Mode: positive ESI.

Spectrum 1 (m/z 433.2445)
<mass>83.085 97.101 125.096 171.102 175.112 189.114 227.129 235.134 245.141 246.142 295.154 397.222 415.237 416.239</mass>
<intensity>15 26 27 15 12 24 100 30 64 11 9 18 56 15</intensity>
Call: Tentative composition C21H37O9+. Observed at 3.7 min.
Peak assignments: 397.222 C21H33O7+ (2 H2O lost) | 245.141 C12H21O5+ (C9H16O4 lost) | 235.134 C14H19O3+ (C7H18O6 lost) | 227.129 C12H19O4+ | 175.112 C12H15O+ | 171.102 C9H15O3+ | 125.096 C8H13O+ | 97.101 C7H13+ | 83.085 C6H11+

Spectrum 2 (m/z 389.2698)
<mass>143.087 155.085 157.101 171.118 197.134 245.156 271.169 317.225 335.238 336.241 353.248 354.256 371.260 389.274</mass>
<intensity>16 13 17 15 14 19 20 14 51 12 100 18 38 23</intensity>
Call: Composition C24H37O4+; not identified further. Class: Steroids and steroid derivatives. Confidence 1.00. Observed at 3.7 min.
Peak assignments: 389.274 C24H37O4+ (precursor) | 371.260 C24H35O3+ (H2O lost) | 354.256 C24H34O2+• | 353.248 C24H33O2+ (2 H2O lost) | 335.238 C24H31O+ (3 H2O lost) | 271.169 C18H23O2+ (C6H14O2 lost) | 245.156 C16H21O2+ (C8H16O2 lost) | 197.134 C15H17+ (C9H20O4 lost) | 171.118 C13H15+ | 157.101 C12H13+ | 155.085 C12H11+ | 143.087 C11H11+

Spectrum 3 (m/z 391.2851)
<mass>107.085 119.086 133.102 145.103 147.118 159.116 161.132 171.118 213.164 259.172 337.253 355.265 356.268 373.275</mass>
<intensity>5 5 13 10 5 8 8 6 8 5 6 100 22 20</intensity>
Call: Composition C24H39O4+; not identified further. Class: Steroids and steroid derivatives. Confidence 1.00. Observed at 3.9 min.
Peak assignments: 373.275 C24H37O3+ (H2O lost) | 355.265 C24H35O2+ (2 H2O lost) | 337.253 C24H33O+ (3 H2O lost) | 213.164 C16H21+ (C8H18O4 lost) | 171.118 C13H15+ | 161.132 C12H17+ | 147.118 C11H15+ | 145.103 C11H13+ | 133.102 C10H13+ | 119.086 C9H11+ | 107.085 C8H11+

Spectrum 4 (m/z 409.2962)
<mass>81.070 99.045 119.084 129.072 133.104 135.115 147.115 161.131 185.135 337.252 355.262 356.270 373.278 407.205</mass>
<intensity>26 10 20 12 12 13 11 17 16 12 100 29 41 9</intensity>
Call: Composition C24H41O5+; not identified further. Class: Steroids and steroid derivatives. Confidence 1.00. Observed at 3.9 min.
Peak assignments: 356.270 C24H36O2+• | 355.262 C24H35O2+ (3 H2O lost) | 337.252 C24H33O+ (H8O4 lost) | 99.045 C5H7O2+ | 81.070 C6H9+
Possible structures for C24H40O5 [M+H]+ (probability): Muricholic acid, CC(CCC(=O)O)C1CCC2C3C(O)C(O)C4CC(O)CCC4(C)C3CCC12C 0.07 | 1,3,12-Trihydroxycholan-24-oic acid, CC(CCC(=O)O)C1CCC2C3CCC4CC(O)CC(O)C4(C)C3CC(O)C12C 0.05 | cholic acid, CC(CCC(=O)O)C1CCC2C3C(O)CC4CC(O)CCC4(C)C3CC(O)C12C 0.04 | other 0.84

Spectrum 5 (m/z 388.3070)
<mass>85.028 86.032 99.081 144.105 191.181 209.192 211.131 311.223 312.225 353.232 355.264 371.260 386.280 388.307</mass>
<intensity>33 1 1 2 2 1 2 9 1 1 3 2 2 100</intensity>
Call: Composition C21H42NO5+; not identified further. Class: Fatty Acyls. Confidence 1.00. Observed at 3.8 min.
Peak assignments: 388.307 C21H42NO5+ (precursor) | 311.223 C18H31O4+ (C3H11NO lost) | 209.192 C14H25O+ (C7H17NO4 lost) | 191.181 C14H23+ (C7H19NO5 lost) | 85.028 C4H5O2+

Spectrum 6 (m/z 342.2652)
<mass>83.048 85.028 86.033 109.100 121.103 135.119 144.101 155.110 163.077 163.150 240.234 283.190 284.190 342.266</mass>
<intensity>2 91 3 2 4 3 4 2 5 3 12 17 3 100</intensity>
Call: Lipid: CAR 12:1 (C19H35NO4, [M+H]+). Observed at 3.9 min.
Peak assignments: 342.266 C19H36NO4+ (precursor) | 283.190 C16H27O4+ (C3H9N lost) | 240.234 C15H30NO+ (C4H6O3 lost) | 121.103 C9H13+ | 85.028 C4H5O2+

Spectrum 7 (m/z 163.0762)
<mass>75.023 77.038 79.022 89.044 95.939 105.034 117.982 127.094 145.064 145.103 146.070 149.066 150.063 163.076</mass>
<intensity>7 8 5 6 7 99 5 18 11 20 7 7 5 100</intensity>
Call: Composition C10H11O2+; not identified further. Possibly formed in the source. Confidence 0.99. Observed at 3.5 min.
Peak assignments: 163.076 C10H11O2+ (precursor) | 105.034 C7H5O+ (C3H6O lost) | 77.038 C6H5+ (C4H6O2 lost)

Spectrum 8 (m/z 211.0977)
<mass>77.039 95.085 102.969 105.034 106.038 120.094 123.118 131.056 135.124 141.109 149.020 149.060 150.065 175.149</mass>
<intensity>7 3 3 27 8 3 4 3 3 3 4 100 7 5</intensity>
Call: C11H15O4+; most likely C11H14O4 as [M+H]+. No structure assigned. Confidence 0.94. Observed at 3.3 min.
Peak assignments: 149.060 C9H9O2+ (C2H6O2 lost) | 105.034 C7H5O+ (C4H10O3 lost) | 77.039 C6H5+ (C5H10O4 lost)
Possible structures for C11H14O4 [M+H]+ (probability): 2-(2-Hydroxyethoxy)ethyl benzoate, O=C(OCCOCCO)c1ccccc1 0.38 | 2-(methoxymethoxy)ethyl benzoate, COCOCCOC(=O)c1ccccc1 0.07 | other 0.55

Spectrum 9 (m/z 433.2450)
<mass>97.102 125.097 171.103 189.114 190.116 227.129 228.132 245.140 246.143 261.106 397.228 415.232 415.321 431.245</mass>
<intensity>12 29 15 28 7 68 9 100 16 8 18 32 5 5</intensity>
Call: Tentative composition C21H37O9+. Observed at 3.6 min.
Peak assignments: 415.232 C21H35O8+ (H2O lost) | 245.140 C12H21O5+ (C9H16O4 lost) | 227.129 C12H19O4+ | 171.103 C9H15O3+ | 125.097 C8H13O+ | 97.102 C7H13+

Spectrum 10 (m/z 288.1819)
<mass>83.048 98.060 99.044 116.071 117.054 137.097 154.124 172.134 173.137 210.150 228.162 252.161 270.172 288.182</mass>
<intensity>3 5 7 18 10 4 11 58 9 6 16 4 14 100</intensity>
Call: Composition C14H26NO5+; not identified further. Confidence 0.99. Observed at 2.9 min.
Peak assignments: 288.182 C14H26NO5+ (precursor) | 270.172 C14H24NO4+ (H2O lost) | 252.161 C14H22NO3+ (2 H2O lost) | 210.150 C12H20NO2+ (C2H6O3 lost) | 172.134 C9H18NO2+ (C5H8O3 lost) | 154.124 C9H16NO+ (C5H10O4 lost) | 137.097 C9H13O+ (C5H13NO4 lost) | 117.054 C5H9O3+ (C9H17NO2 lost) | 116.071 C5H10NO2+ (C9H16O3 lost) | 99.044 C5H7O2+ (C9H19NO3 lost) | 98.060 C5H8NO+ (C9H18O4 lost)

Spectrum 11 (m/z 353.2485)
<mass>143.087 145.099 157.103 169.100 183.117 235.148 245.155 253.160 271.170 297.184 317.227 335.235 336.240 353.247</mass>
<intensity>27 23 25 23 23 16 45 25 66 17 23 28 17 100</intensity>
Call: Composition C24H33O2+; not identified further. Class: Steroids and steroid derivatives. Possibly formed in the source. Confidence 1.00. Observed at 3.7 min.
Peak assignments: 353.247 C24H33O2+ (precursor) | 317.227 C24H29+ (2 H2O lost) | 297.184 C20H25O2+ (C4H8 lost) | 271.170 C18H23O2+ (C6H10 lost) | 253.160 C18H21O+ (C6H12O lost) | 245.155 C16H21O2+ (C8H12 lost) | 235.148 C18H19+ (C6H14O2 lost) | 183.117 C14H15+ (C10H18O2 lost) | 143.087 C11H11+

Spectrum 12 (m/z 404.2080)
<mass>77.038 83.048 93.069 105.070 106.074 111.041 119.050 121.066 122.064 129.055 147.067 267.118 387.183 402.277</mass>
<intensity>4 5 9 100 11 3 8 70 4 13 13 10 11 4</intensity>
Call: C22H30NO6+; most likely C22H26O6 as [M+NH4]+. No structure assigned. Confidence 0.93. Observed at 4.1 min.
Peak assignments: 387.183 C22H27O6+ (NH3 lost) | 147.067 C6H11O4+ | 129.055 C6H9O3+ | 121.066 C8H9O+ | 119.050 C8H7O+ | 105.070 C8H9+
Possible structures for C22H26O6 [M+NH4]+ (probability): Cc1ccc(C2OC3COC(c4ccc(C)cc4)OC3C(C(O)CO)O2)cc1 0.47 | Cc1ccc(C2OCC(C(O)C(O)C3COC(c4ccc(C)cc4)O3)O2)cc1 0.09 | Cc1ccccc1C1OC2COC(c3ccccc3C)OC2C(C(O)CO)O1 0.04 | Cc1ccc(C2OCC(C3OC(c4ccc(C)cc4)OC3C(O)CO)O2)cc1 0.03 | other 0.37

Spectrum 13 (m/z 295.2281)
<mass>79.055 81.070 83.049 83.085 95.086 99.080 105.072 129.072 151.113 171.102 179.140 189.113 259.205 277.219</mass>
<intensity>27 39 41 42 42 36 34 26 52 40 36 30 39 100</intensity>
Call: Composition C18H31O3+; not identified further. Confidence 1.00. Observed at 3.5 min.
Peak assignments: 277.219 C18H29O2+ (H2O lost) | 259.205 C18H27O+ (2 H2O lost) | 171.102 C9H15O3+ (C9H16 lost) | 151.113 C10H15O+ (C8H16O2 lost) | 99.080 C6H11O+ (C12H20O2 lost) | 95.086 C7H11+ | 83.085 C6H11+ | 83.049 C5H7O+ | 81.070 C6H9+ | 79.055 C6H7+

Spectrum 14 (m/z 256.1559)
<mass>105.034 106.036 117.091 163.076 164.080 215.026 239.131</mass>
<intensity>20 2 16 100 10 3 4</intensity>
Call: C13H22NO4+; most likely C13H18O4 as [M+NH4]+. No structure assigned. Class: Benzene and substituted derivatives. Confidence 0.99. Observed at 3.6 min.
Peak assignments: 163.076 C10H11O2+ (C3H11NO2 lost) | 117.091 C6H13O2+ (C7H9NO2 lost) | 105.034 C7H5O+ (C6H17NO3 lost)
Possible structures for C13H18O4 [M+NH4]+ (probability): 1-(2-hydroxypropoxy)propan-2-yl benzoate, CC(O)COCC(C)OC(=O)c1ccccc1 0.28 | 1-(1-hydroxypropan-2-yloxy)propan-2-yl benzoate, CC(CO)OCC(C)OC(=O)c1ccccc1 0.09 | 2-(2-hydroxypropoxy)propyl benzoate, CC(O)COC(C)COC(=O)c1ccccc1 0.07 | 2-(1-hydroxypropan-2-yloxy)propyl benzoate, CC(CO)OC(C)COC(=O)c1ccccc1 0.03 | other 0.53

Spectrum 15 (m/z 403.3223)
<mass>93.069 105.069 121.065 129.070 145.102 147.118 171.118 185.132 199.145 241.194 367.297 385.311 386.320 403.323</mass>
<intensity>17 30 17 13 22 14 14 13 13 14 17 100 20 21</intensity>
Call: Composition C26H43O3+; not identified further. Class: Steroids and steroid derivatives. Confidence 1.00. Observed at 3.9 min.
Peak assignments: 403.323 C26H43O3+ (precursor) | 386.320 C26H42O2+• | 385.311 C26H41O2+ (H2O lost) | 185.132 C14H17+ | 171.118 C13H15+ | 147.118 C11H15+ | 145.102 C11H13+ | 129.070 C10H9+ | 121.065 C8H9O+ | 105.069 C8H9+

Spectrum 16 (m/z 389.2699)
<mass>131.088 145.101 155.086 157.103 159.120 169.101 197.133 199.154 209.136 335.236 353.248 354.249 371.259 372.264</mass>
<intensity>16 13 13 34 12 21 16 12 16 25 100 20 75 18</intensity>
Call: Composition C24H37O4+; not identified further. Class: Steroids and steroid derivatives. Confidence 1.00. Observed at 3.2 min.
Peak assignments: 371.259 C24H35O3+ (H2O lost) | 353.248 C24H33O2+ (2 H2O lost) | 335.236 C24H31O+ (3 H2O lost) | 197.133 C15H17+ (C9H20O4 lost) | 155.086 C12H11+ | 145.101 C11H13+
Possible structures (probability): CC(CCC(=O)O)C1CCC2C3C(O)C(O)C4CC(O)CCC4(C)C3CC(O)C12C as [M+H-2H2O]+ 0.07 | 3beta,7alpha,12alpha-Trihydroxychol-5-en-24-oic Acid, CC(CCC(=O)O)C1CCC2C3C(O)C=C4CC(O)CCC4(C)C3CC(O)C12C as [M+H-H2O]+ 0.03 | other 0.90

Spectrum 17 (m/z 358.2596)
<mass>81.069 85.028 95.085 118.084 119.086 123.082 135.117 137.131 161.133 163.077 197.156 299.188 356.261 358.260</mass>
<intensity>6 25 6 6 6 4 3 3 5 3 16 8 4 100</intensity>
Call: Level 3: CAR 12:1;O | C19H35NO5 | [M+H]+. Only the carbons, unsaturation and extra oxygens of the chain are known. Observed at 3.6 min.
Peak assignments: 358.260 C19H36NO5+ (precursor) | 299.188 C16H27O5+ (C3H9N lost) | 163.077 C10H11O2+ (C9H25NO3 lost) | 161.133 C12H17+ (C7H19NO5 lost) | 135.117 C10H15+ | 119.086 C9H11+ | 85.028 C4H5O2+ | 81.069 C6H9+

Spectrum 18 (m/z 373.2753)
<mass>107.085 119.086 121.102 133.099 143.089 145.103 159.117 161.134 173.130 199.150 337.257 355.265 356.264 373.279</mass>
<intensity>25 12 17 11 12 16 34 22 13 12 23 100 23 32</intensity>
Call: Composition C24H37O3+; not identified further. Class: Steroids and steroid derivatives. Confidence 1.00. Observed at 3.8 min.
Peak assignments: 373.279 C24H37O3+ (precursor) | 355.265 C24H35O2+ (H2O lost) | 161.134 C12H17+ | 159.117 C12H15+ | 121.102 C9H13+ | 119.086 C9H11+ | 107.085 C8H11+

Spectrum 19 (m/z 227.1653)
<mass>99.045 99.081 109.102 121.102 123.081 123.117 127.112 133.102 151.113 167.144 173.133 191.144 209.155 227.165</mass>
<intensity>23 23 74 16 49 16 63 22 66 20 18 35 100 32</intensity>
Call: Composition C13H23O3+; not identified further. Confidence 1.00. Observed at 3.0 min.
Peak assignments: 227.165 C13H23O3+ (precursor) | 209.155 C13H21O2+ (H2O lost) | 191.144 C13H19O+ (2 H2O lost) | 173.133 C13H17+ (3 H2O lost) | 167.144 C11H19O+ (C2H4O2 lost) | 151.113 C10H15O+ (C3H8O2 lost) | 133.102 C10H13+ (C3H10O3 lost) | 127.112 C8H15O+ (C5H8O2 lost) | 123.117 C9H15+ (C4H8O3 lost) | 123.081 C8H11O+ (C5H12O2 lost) | 121.102 C9H13+ (C4H10O3 lost) | 109.102 C8H13+ (C5H10O3 lost) | 99.081 C6H11O+ (C7H12O2 lost) | 99.045 C5H7O2+ (C8H16O lost)

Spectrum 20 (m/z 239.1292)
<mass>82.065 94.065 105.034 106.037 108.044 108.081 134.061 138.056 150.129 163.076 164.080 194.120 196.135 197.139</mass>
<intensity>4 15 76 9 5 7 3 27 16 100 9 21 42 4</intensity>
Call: C13H19O4+; most likely C13H18O4 as [M+H]+. No structure assigned. Class: Benzene and substituted derivatives. Confidence 0.94. Observed at 3.5 min.
Peak assignments: 163.076 C10H11O2+ (C3H8O2 lost) | 105.034 C7H5O+ (C6H14O3 lost)
Possible structures for C13H18O4 [M+H]+ (probability): 1-(2-hydroxypropoxy)propan-2-yl benzoate, CC(O)COCC(C)OC(=O)c1ccccc1 0.07 | 1-(1-hydroxypropan-2-yloxy)propan-2-yl benzoate, CC(CO)OCC(C)OC(=O)c1ccccc1 0.03 | other 0.90

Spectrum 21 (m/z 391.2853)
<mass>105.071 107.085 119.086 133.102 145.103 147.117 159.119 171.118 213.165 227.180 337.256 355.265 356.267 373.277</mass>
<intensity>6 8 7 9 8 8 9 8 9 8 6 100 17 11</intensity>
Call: Composition C24H39O4+; not identified further. Class: Steroids and steroid derivatives. Confidence 1.00. Observed at 4.0 min.
Peak assignments: 373.277 C24H37O3+ (H2O lost) | 355.265 C24H35O2+ (2 H2O lost) | 227.180 C17H23+ (C7H16O4 lost) | 213.165 C16H21+ (C8H18O4 lost) | 171.118 C13H15+ | 147.117 C11H15+ | 145.103 C11H13+ | 133.102 C10H13+ | 119.086 C9H11+ | 107.085 C8H11+ | 105.071 C8H9+

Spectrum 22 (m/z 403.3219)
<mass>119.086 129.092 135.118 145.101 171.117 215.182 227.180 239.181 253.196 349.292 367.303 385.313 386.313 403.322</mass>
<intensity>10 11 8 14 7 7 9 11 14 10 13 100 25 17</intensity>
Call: Composition C26H43O3+; not identified further. Class: Steroids and steroid derivatives. Confidence 1.00. Observed at 3.8 min.
Peak assignments: 403.322 C26H43O3+ (precursor) | 385.313 C26H41O2+ (H2O lost) | 367.303 C26H39O+ (2 H2O lost) | 349.292 C26H37+ (3 H2O lost) | 227.180 C17H23+ (C9H20O3 lost) | 171.117 C13H15+ | 145.101 C11H13+ | 135.118 C10H15+ | 129.092 C7H13O2+ | 119.086 C9H11+

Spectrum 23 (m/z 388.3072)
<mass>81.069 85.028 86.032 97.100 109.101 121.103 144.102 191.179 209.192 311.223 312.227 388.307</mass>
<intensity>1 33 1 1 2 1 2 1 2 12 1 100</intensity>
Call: CAR 14:0;O, C21H41NO5, [M+H]+; acylcarnitine by its class-specific fragments. The places of the oxygens and of any double bond are not determined. Observed at 3.7 min.
Peak assignments: 388.307 C21H42NO5+ (precursor) | 311.223 C18H31O4+ (C3H11NO lost) | 144.102 C7H14NO2+ | 109.101 C8H13+ | 85.028 C4H5O2+

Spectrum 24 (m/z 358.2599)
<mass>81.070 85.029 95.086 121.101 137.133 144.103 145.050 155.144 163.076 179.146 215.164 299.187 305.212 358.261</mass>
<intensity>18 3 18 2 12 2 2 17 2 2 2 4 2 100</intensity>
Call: Composition C19H36NO5+; not identified further. Confidence 1.00. Observed at 3.4 min.
Peak assignments: 358.261 C19H36NO5+ (precursor) | 305.212 C19H29O3+ (2 H2O + NH3 lost) | 299.187 C16H27O5+ (C3H9N lost) | 215.164 C12H23O3+ (C7H13NO2 lost) | 163.076 C10H11O2+ (C9H25NO3 lost) | 155.144 C10H19O+ | 145.050 C6H9O4+ | 144.103 C7H14NO2+ | 137.133 C10H17+ | 121.101 C9H13+ | 95.086 C7H11+ | 85.029 C4H5O2+ | 81.070 C6H9+

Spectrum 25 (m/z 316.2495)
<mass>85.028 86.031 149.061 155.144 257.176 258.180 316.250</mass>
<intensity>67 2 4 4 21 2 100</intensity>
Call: Composition C17H34NO4+; not identified further. Class: Fatty Acyls. Confidence 1.00. Observed at 3.7 min.
Peak assignments: 316.250 C17H34NO4+ (precursor) | 257.176 C14H25O4+ (C3H9N lost) | 155.144 C10H19O+ (C7H15NO3 lost) | 85.028 C4H5O2+

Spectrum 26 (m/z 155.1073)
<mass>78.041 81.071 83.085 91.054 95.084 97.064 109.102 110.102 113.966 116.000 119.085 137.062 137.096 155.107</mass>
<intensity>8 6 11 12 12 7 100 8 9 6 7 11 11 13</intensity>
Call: Composition C9H15O2+; not identified further. Confidence 1.00. Observed at 3.2 min.
Peak assignments: 155.107 C9H15O2+ (precursor) | 137.096 C9H13O+ (H2O lost) | 109.102 C8H13+ (CH2O2 lost) | 91.054 C7H7+ (C2H8O2 lost) | 83.085 C6H11+ (C3H4O2 lost) | 81.071 C6H9+ (C3H6O2 lost)

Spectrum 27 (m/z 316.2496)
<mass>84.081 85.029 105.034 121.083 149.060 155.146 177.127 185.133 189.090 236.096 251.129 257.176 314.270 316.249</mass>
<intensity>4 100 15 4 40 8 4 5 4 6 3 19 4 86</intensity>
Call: Composition C17H34NO4+; not identified further. Class: Fatty Acyls. Confidence 1.00. Observed at 3.7 min.
Peak assignments: 316.249 C17H34NO4+ (precursor) | 257.176 C14H25O4+ (C3H9N lost) | 185.133 C14H17+ (C3H17NO4 lost) | 149.060 C9H9O2+ (C8H25NO2 lost) | 105.034 C7H5O+ | 85.029 C4H5O2+

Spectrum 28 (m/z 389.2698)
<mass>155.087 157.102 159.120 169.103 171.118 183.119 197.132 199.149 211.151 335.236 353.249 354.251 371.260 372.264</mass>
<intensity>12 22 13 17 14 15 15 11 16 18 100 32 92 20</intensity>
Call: Composition C24H37O4+; not identified further. Class: Steroids and steroid derivatives. Confidence 1.00. Observed at 3.2 min.
Peak assignments: 371.260 C24H35O3+ (H2O lost) | 353.249 C24H33O2+ (2 H2O lost) | 199.149 C15H19+ (C9H18O4 lost) | 197.132 C15H17+ (C9H20O4 lost) | 171.118 C13H15+ | 157.102 C12H13+ | 155.087 C12H11+
Possible structures (probability): 3beta-Hydroxy-11-oxo-5beta-chol-8-en-24-oic Acid, CC(CCC(=O)O)C1CCC2C3=C(C(=O)CC21C)C1(C)CCC(O)CC1CC3 as [M+H]+ 0.04 | 3,12-Diketocholanic acid, CC(CCC(=O)O)C1CCC2C3CCC4CC(=O)CCC4(C)C3CC(=O)C12C as [M+H]+ 0.04 | 3beta,7alpha,12alpha-Trihydroxychol-5-en-24-oic Acid, CC(CCC(=O)O)C1CCC2C3C(O)C=C4CC(O)CCC4(C)C3CC(O)C12C as [M+H-H2O]+ 0.03 | other 0.89

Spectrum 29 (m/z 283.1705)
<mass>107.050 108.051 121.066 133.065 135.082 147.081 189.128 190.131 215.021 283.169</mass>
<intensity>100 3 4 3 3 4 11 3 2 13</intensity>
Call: Composition C19H23O2+; not identified further. Confidence 1.00. Observed at 3.7 min.
Peak assignments: 283.169 C19H23O2+ (precursor) | 189.128 C13H17O+ (C6H6O lost) | 107.050 C7H7O+ (C12H16O lost)
Possible structures for C19H24O3 [M+H-H2O]+ (probability): Centrolobol, Oc1ccc(CCCCC(O)CCc2ccc(O)cc2)cc1 0.10 | other 0.90

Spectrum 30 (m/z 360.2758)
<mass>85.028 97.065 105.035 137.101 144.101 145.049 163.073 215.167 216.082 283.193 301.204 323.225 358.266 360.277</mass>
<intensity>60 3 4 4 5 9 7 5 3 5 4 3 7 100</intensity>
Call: [M+H]+ of CAR 12:0;O, C19H37NO5 (rule-based lipid annotation). Observed at 3.6 min.
Peak assignments: 360.277 C19H38NO5+ (precursor) | 283.193 C16H27O4+ (C3H11NO lost) | 145.049 C6H9O4+ | 97.065 C6H9O+ | 85.028 C4H5O2+

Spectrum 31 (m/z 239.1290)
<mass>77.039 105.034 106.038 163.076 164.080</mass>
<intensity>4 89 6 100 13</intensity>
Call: C13H19O4+; most likely C13H18O4 as [M+H]+. No structure assigned. Class: Benzene and substituted derivatives. Confidence 1.00. Observed at 3.6 min.
Peak assignments: 163.076 C10H11O2+ (C3H8O2 lost) | 105.034 C7H5O+ (C6H14O3 lost) | 77.039 C6H5+ (C7H14O4 lost)
Possible structures for C13H18O4 [M+H]+ (probability): 1-(2-hydroxypropoxy)propan-2-yl benzoate, CC(O)COCC(C)OC(=O)c1ccccc1 0.30 | 3-(3-hydroxypropoxy)propyl benzoate, O=C(OCCCOCCCO)c1ccccc1 0.12 | 2-(2-hydroxypropoxy)propyl benzoate, CC(O)COC(C)COC(=O)c1ccccc1 0.06 | 1-(1-hydroxypropan-2-yloxy)propan-2-yl benzoate, CC(CO)OCC(C)OC(=O)c1ccccc1 0.06 | 2-(1-hydroxypropan-2-yloxy)propyl benzoate, CC(CO)OC(C)COC(=O)c1ccccc1 0.03 | other 0.43

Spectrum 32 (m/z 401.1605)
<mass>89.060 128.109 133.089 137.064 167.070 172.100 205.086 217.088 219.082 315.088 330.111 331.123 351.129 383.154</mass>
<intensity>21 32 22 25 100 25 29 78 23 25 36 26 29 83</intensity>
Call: Composition C22H25O7+; not identified further. Class: Furanoid lignans. Confidence 0.98. Observed at 2.9 min.
Peak assignments: 330.111 C18H18O6+• | 315.088 C17H15O6+ (C5H10O lost) | 219.082 C16H11O+ (C6H14O6 lost) | 217.088 C13H13O3+ (C9H12O4 lost) | 205.086 C12H13O3+ (C10H12O4 lost) | 167.070 C9H11O3+ | 89.060 C4H9O2+
Possible structures for C22H26O8 [M+H-H2O]+ (probability): syringaresinol, COc1cc(C2OCC3C(c4cc(OC)c(O)c(OC)c4)OCC23)cc(OC)c1O 0.30 | other 0.70

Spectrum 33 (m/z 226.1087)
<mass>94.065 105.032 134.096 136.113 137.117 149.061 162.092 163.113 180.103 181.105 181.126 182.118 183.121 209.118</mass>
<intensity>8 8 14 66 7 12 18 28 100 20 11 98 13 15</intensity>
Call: C11H16NO4+; most likely C11H15NO4 as [M+H]+. No structure assigned. Confidence 0.97. Observed at 3.3 min.
Peak assignments: 182.118 C10H16NO2+ (CO2 lost) | 180.103 C10H14NO2+ (CH2O2 lost) | 162.092 C10H12NO+ (CH2O2 + H2O lost) | 149.061 C9H9O2+ (C2H7NO2 lost) | 136.113 C9H14N+ (C2H2O4 lost) | 94.065 C6H8N+ (C5H8O4 lost)

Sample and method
Organism or sample type: Homo sapiens
Acquired on: maXis
Sample: extract: 90% ethanol; treatment: antibiotic use: Never; cesarean delivery: No; material: stool; clinical group: rotavirus vaccine responder
Data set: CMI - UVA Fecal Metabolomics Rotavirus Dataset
Keywords: CMI, GNPS, Fecal, Metabolomics
MassIVE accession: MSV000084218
